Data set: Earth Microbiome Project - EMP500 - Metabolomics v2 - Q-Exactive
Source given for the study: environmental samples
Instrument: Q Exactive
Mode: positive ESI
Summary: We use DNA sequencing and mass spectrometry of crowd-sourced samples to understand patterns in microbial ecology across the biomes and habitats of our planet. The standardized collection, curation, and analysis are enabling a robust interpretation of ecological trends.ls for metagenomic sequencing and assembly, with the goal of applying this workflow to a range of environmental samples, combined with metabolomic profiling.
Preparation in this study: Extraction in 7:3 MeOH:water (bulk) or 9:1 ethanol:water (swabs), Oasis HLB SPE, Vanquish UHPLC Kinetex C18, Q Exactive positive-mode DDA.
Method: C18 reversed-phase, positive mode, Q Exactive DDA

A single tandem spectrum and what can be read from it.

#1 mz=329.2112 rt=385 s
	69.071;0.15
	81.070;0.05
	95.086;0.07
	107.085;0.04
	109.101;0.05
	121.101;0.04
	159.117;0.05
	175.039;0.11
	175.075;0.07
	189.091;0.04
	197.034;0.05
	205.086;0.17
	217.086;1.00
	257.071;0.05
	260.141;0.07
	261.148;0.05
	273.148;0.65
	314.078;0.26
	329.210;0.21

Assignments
1 (329.2112): C21H29O3+; most likely C21H28O3 as [M+H]+. No structure assigned. Estimated probability 0.91.
Peaks: 69.071 = C5H9+; 81.070 = C6H9+; 95.086 = C7H11+; 107.085 = C8H11+; 109.101 = C8H13+; 159.117 = C12H15+; 175.039 = C10H7O3+; 175.075 = C11H11O2+; 189.091 = C12H13O2+; 205.086 = C12H13O3+; 217.086 = C13H13O3+; 261.148 = C16H21O3+; 273.148 = C17H21O3+; 329.210 = C21H29O3+ (precursor)
